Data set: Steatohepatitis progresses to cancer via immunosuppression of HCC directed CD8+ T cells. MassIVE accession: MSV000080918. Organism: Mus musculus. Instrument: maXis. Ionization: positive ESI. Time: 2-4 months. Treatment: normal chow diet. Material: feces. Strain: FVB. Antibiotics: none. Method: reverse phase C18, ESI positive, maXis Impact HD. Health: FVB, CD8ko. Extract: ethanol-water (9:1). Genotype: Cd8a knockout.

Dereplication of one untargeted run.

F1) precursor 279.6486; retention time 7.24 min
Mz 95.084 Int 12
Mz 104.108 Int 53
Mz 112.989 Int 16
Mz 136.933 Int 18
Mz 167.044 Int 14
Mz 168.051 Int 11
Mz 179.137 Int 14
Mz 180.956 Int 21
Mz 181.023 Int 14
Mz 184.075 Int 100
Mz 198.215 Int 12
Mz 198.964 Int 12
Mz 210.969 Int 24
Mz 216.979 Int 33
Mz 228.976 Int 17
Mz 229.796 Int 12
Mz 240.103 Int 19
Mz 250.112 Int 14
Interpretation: Not annotated.

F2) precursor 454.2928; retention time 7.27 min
Mz 95.085 Int 13 [C7H11+]
Mz 121.100 Int 6 [C9H13+]
Mz 133.103 Int 8 [C10H13+]
Mz 135.118 Int 12 [C10H15+]
Mz 149.132 Int 9 [C11H17+]
Mz 161.133 Int 7 [C12H17+]
Mz 175.149 Int 9 [C13H19+]
Mz 193.159 Int 10 [C13H21O+]
Mz 203.180 Int 8 [C15H23+]
Mz 207.173 Int 6
Mz 219.175 Int 10 [C15H23O+]
Mz 263.204 Int 11
Mz 282.279 Int 14 [C18H36NO+]
Mz 313.274 Int 100 [C19H37O3+]
Mz 314.276 Int 17
Mz 421.344 Int 12
Mz 439.357 Int 21
Mz 454.295 Int 10 [precursor]
Interpretation: [M+H]+ of LPE 16:0, C21H44NO7P (rule-based lipid annotation).

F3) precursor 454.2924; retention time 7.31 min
Mz 95.086 Int 5 [C7H11+]
Mz 109.102 Int 5 [C8H13+]
Mz 119.085 Int 5 [C9H11+]
Mz 123.117 Int 5 [C9H15+]
Mz 135.118 Int 7 [C10H15+]
Mz 149.133 Int 6 [C11H17+]
Mz 161.134 Int 9
Mz 191.179 Int 6 [C14H23+]
Mz 193.160 Int 7 [C13H21O+]
Mz 201.164 Int 5 [C15H21+]
Mz 263.199 Int 6
Mz 282.277 Int 9
Mz 313.273 Int 100 [C19H37O3+]
Mz 314.279 Int 15
Mz 421.348 Int 8
Mz 439.355 Int 16
Mz 440.361 Int 6
Mz 454.288 Int 9
Interpretation: Fragments are those of a lysophosphatidylethanolamine. Mass fits LPE 16:0, C21H44NO7P, as [M+H]+. Branching and the place of the chain on the backbone are not determined.

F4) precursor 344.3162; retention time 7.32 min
Mz 88.077 Int 22 [C4H10NO+]
Mz 117.071 Int 5 [C9H9+]
Mz 118.926 Int 5
Mz 135.116 Int 10 [C10H15+]
Mz 137.102 Int 5
Mz 154.944 Int 6
Mz 233.123 Int 5
Mz 270.292 Int 8
Mz 271.278 Int 6
Mz 282.279 Int 34 [C18H36NO+ (C2H6O2 lost)]
Mz 300.291 Int 68 [C18H38NO2+ (C2H4O lost)]
Mz 306.129 Int 9
Mz 315.144 Int 8
Mz 315.254 Int 5
Mz 325.176 Int 5
Mz 335.014 Int 5
Mz 342.206 Int 5
Mz 344.318 Int 100 [precursor]
Interpretation: Composition C20H42NO3+; not identified further. Estimated probability 0.90.

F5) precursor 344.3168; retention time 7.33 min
Mz 83.085 Int 4 [C6H11+]
Mz 88.079 Int 5
Mz 119.087 Int 4 [C9H11+]
Mz 121.109 Int 4
Mz 123.117 Int 5 [C9H15+]
Mz 268.101 Int 4
Mz 270.283 Int 4
Mz 271.282 Int 4
Mz 282.278 Int 20 [C18H36NO+ (C2H6O2 lost)]
Mz 283.283 Int 14
Mz 300.290 Int 38 [C18H38NO2+ (C2H4O lost)]
Mz 301.292 Int 5
Mz 306.152 Int 3
Mz 315.139 Int 8
Mz 317.183 Int 4
Mz 317.944 Int 4
Mz 335.010 Int 5
Mz 344.316 Int 100 [precursor]
Interpretation: Composition C20H42NO3+; not identified further. Estimated probability 0.97.

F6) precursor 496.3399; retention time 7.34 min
Mz 125.001 Int 5 [C2H6O4P+]
Mz 184.074 Int 100
Mz 185.077 Int 5
Mz 478.330 Int 2
Mz 496.340 Int 68 [precursor]
Interpretation: Composition C24H51NO7P+; not identified further. Likely class: Glycerophospholipids. Estimated probability 0.99.

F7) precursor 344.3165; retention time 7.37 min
Mz 85.092 Int 5
Mz 119.085 Int 7 [C9H11+]
Mz 120.023 Int 7
Mz 122.102 Int 6
Mz 152.143 Int 6 [C10H18N+]
Mz 256.110 Int 8
Mz 263.192 Int 5
Mz 264.165 Int 8
Mz 264.269 Int 19 [C18H34N+ (C2H8O3 lost)]
Mz 282.278 Int 35 [C18H36NO+ (C2H6O2 lost)]
Mz 283.284 Int 6
Mz 300.292 Int 43 [C18H38NO2+ (C2H4O lost)]
Mz 301.296 Int 8
Mz 315.148 Int 7
Mz 325.221 Int 6
Mz 342.212 Int 10
Mz 342.302 Int 6
Mz 344.314 Int 100 [precursor]
Interpretation: Composition C20H42NO3+; not identified further. Estimated probability 0.95.

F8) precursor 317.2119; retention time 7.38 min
Mz 122.111 Int 4
Mz 125.096 Int 7 [C8H13O+]
Mz 145.101 Int 7 [C11H13+]
Mz 147.082 Int 4
Mz 147.117 Int 11 [C11H15+]
Mz 149.098 Int 5
Mz 159.117 Int 8 [C12H15+]
Mz 161.135 Int 9
Mz 163.113 Int 4 [C11H15O+]
Mz 187.149 Int 6 [C14H19+]
Mz 211.147 Int 6
Mz 243.211 Int 35 [C18H27+ (C2H2O3 lost)]
Mz 244.212 Int 4
Mz 253.198 Int 10
Mz 254.198 Int 4
Mz 271.206 Int 100 [C19H27O+ (CH2O2 lost)]
Mz 272.211 Int 20
Mz 317.211 Int 49 [precursor]
Interpretation: Composition C20H29O3+; not identified further. Estimated probability 1.00.

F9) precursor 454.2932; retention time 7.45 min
Mz 155.011 Int 2
Mz 216.064 Int 6 [C5H15NO6P+]
Mz 282.280 Int 10 [C18H36NO+]
Mz 313.274 Int 100 [C19H37O3+]
Mz 314.278 Int 19
Mz 315.281 Int 2
Mz 393.241 Int 7 [C19H38O6P+ (C2H7NO lost)]
Mz 436.282 Int 29 [C21H43NO6P+ (H2O lost)]
Mz 437.286 Int 6
Mz 454.293 Int 97 [precursor]
Interpretation: [M+H]+ of LPE 16:0, C21H44NO7P (rule-based lipid annotation).

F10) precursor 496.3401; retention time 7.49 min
Mz 86.096 Int 1
Mz 104.107 Int 13 [C5H14NO+]
Mz 125.000 Int 3 [C2H6O4P+]
Mz 184.074 Int 49 [C5H15NO4P+]
Mz 185.078 Int 2
Mz 258.110 Int 1
Mz 313.273 Int 2 [C19H37O3+]
Mz 478.327 Int 4 [C24H49NO6P+ (H2O lost)]
Mz 479.332 Int 1
Mz 496.340 Int 100 [precursor]
Interpretation: [M+H]+ of LPC 16:0, C24H50NO7P (rule-based lipid annotation). Branching and the place of the chain on the backbone are not determined.

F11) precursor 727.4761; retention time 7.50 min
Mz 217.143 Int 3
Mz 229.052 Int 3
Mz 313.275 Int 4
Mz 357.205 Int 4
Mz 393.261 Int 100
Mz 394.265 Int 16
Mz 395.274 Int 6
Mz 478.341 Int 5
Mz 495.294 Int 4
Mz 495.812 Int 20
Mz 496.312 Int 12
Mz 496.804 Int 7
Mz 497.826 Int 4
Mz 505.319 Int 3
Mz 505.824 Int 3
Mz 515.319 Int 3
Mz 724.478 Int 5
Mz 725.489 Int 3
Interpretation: No confident match or formula.

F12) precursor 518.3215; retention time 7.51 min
Mz 86.097 Int 9 [C5H12N+]
Mz 104.107 Int 35 [C5H14NO+]
Mz 105.112 Int 3
Mz 146.981 Int 9 [C2H5NaO4P+]
Mz 184.075 Int 10
Mz 313.274 Int 10 [C19H37O3+]
Mz 314.282 Int 2
Mz 459.248 Int 55 [C21H41NaO7P+ (C3H9N lost)]
Mz 460.250 Int 11
Mz 476.298 Int 3
Mz 478.297 Int 2
Mz 478.345 Int 3
Mz 479.319 Int 3
Mz 515.318 Int 16
Mz 515.816 Int 10
Mz 516.309 Int 4
Mz 516.367 Int 3
Mz 518.322 Int 100 [precursor]
Interpretation: Tentative: LPC 16:0 (C24H50NO7P, [M+Na]+). Branching and the place of the chain on the backbone are not determined. Compound class: lysophosphatidylcholine.

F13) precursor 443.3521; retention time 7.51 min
Mz 121.101 Int 53 [C9H13+]
Mz 123.116 Int 22 [C9H15+]
Mz 133.103 Int 23
Mz 135.121 Int 23
Mz 147.118 Int 25 [C11H15+]
Mz 159.117 Int 26 [C12H15+]
Mz 161.132 Int 25 [C12H17+]
Mz 163.148 Int 26 [C12H19+]
Mz 173.133 Int 33 [C13H17+]
Mz 175.147 Int 37 [C13H19+]
Mz 177.165 Int 36 [C13H21+]
Mz 189.161 Int 33
Mz 221.157 Int 22
Mz 247.171 Int 23 [C16H23O2+]
Mz 249.186 Int 24 [C16H25O2+]
Mz 425.339 Int 100 [C29H45O2+ (H2O lost)]
Mz 426.342 Int 38
Mz 443.353 Int 87
Interpretation: Composition C29H47O3+; not identified further. Estimated probability 1.00.

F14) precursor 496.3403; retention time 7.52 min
Mz 86.097 Int 2
Mz 104.107 Int 17 [C5H14NO+]
Mz 125.001 Int 5 [C2H6O4P+]
Mz 184.074 Int 52 [C5H15NO4P+]
Mz 185.077 Int 3
Mz 258.111 Int 2
Mz 313.275 Int 3 [C19H37O3+]
Mz 478.329 Int 5 [C24H49NO6P+ (H2O lost)]
Mz 496.340 Int 100 [precursor]
Interpretation: Fragments are those of a lysophosphatidylcholine. Mass fits LPC 16:0, C24H50NO7P, as [M+H]+.

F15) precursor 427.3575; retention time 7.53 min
Mz 95.087 Int 27 [C7H11+]
Mz 109.101 Int 23 [C8H13+]
Mz 119.085 Int 23 [C9H11+]
Mz 121.103 Int 42 [C9H13+]
Mz 147.117 Int 24 [C11H15+]
Mz 161.133 Int 40 [C12H17+]
Mz 175.147 Int 37 [C13H19+]
Mz 189.165 Int 30 [C14H21+]
Mz 193.159 Int 77 [C13H21O+]
Mz 201.164 Int 35 [C15H21+]
Mz 205.159 Int 88 [C14H21O+]
Mz 207.174 Int 41 [C14H23O+]
Mz 219.175 Int 33 [C15H23O+]
Mz 221.191 Int 38 [C15H25O+]
Mz 233.192 Int 52 [C16H25O+]
Mz 409.349 Int 53 [C29H45O+ (H2O lost)]
Mz 425.341 Int 34
Mz 427.357 Int 100 [precursor]
Interpretation: Composition C29H47O2+; not identified further. Estimated probability 0.98.

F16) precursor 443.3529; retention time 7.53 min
Mz 109.103 Int 15 [C8H13+]
Mz 119.086 Int 17 [C9H11+]
Mz 121.102 Int 24 [C9H13+]
Mz 133.102 Int 25 [C10H13+]
Mz 149.134 Int 26 [C11H17+]
Mz 161.135 Int 18
Mz 173.132 Int 19 [C13H17+]
Mz 175.151 Int 37
Mz 177.165 Int 37 [C13H21+]
Mz 187.150 Int 18
Mz 189.165 Int 25 [C14H21+]
Mz 215.146 Int 17
Mz 235.171 Int 15 [C15H23O2+]
Mz 249.185 Int 24 [C16H25O2+]
Mz 407.324 Int 21
Mz 425.341 Int 100 [C29H45O2+ (H2O lost)]
Mz 426.346 Int 26
Mz 443.351 Int 84 [precursor]
Interpretation: Composition C29H47O3+; not identified further. Estimated probability 1.00.

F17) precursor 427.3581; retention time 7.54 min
Mz 97.066 Int 19 [C6H9O+]
Mz 119.085 Int 19 [C9H11+]
Mz 145.104 Int 26
Mz 147.118 Int 21 [C11H15+]
Mz 159.118 Int 20 [C12H15+]
Mz 161.133 Int 21 [C12H17+]
Mz 175.149 Int 25 [C13H19+]
Mz 177.164 Int 24 [C13H21+]
Mz 189.163 Int 55 [C14H21+]
Mz 193.160 Int 41 [C13H21O+]
Mz 201.163 Int 27 [C15H21+]
Mz 205.161 Int 74 [C14H21O+]
Mz 207.176 Int 24 [C14H23O+]
Mz 219.176 Int 36 [C15H23O+]
Mz 233.189 Int 25 [C16H25O+]
Mz 409.347 Int 63 [C29H45O+ (H2O lost)]
Mz 425.341 Int 19
Mz 427.356 Int 100 [precursor]
Interpretation: Composition C29H47O2+; not identified further. Likely class: Prenol lipids. Estimated probability 1.00.

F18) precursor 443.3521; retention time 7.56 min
Mz 97.065 Int 7 [C6H9O+]
Mz 119.087 Int 7 [C9H11+]
Mz 121.102 Int 9 [C9H13+]
Mz 133.102 Int 5 [C10H13+]
Mz 159.118 Int 9 [C12H15+]
Mz 161.134 Int 7 [C12H17+]
Mz 173.133 Int 7 [C13H17+]
Mz 177.165 Int 5 [C13H21+]
Mz 187.147 Int 7 [C14H19+]
Mz 189.165 Int 12 [C14H21+]
Mz 193.159 Int 8 [C13H21O+]
Mz 231.176 Int 8 [C16H23O+]
Mz 249.187 Int 5 [C16H25O2+]
Mz 367.303 Int 9 [C26H39O+ (C3H8O2 lost)]
Mz 407.330 Int 7 [C29H43O+ (2 H2O lost)]
Mz 425.340 Int 54 [C29H45O2+ (H2O lost)]
Mz 426.346 Int 16
Mz 443.353 Int 100 [precursor]
Interpretation: Composition C29H47O3+; not identified further. Estimated probability 1.00.

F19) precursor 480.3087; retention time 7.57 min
Mz 121.098 Int 4
Mz 162.140 Int 3
Mz 179.140 Int 3
Mz 195.004 Int 3
Mz 209.049 Int 3
Mz 232.138 Int 3
Mz 244.158 Int 4
Mz 265.253 Int 8 [C18H33O+]
Mz 308.294 Int 25 [C20H38NO+]
Mz 309.304 Int 14
Mz 339.290 Int 100 [C21H39O3+]
Mz 340.292 Int 21
Mz 349.288 Int 5 [C19H42O3P+]
Mz 434.735 Int 4
Mz 472.905 Int 3
Mz 477.297 Int 6
Mz 478.292 Int 8
Mz 480.308 Int 22 [precursor]
Interpretation: Level 3: LPE 18:1 | C23H46NO7P | [M+H]+.

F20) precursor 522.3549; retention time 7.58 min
Mz 104.107 Int 3
Mz 124.999 Int 5 [C2H6O4P+]
Mz 184.074 Int 100 [C5H15NO4P+]
Mz 185.075 Int 4
Mz 519.329 Int 3
Mz 520.331 Int 3
Mz 522.355 Int 46 [precursor]
Interpretation: Lipid: LPC 18:1 (C26H52NO7P, [M+H]+). The chain is known only by its carbons and double bonds.
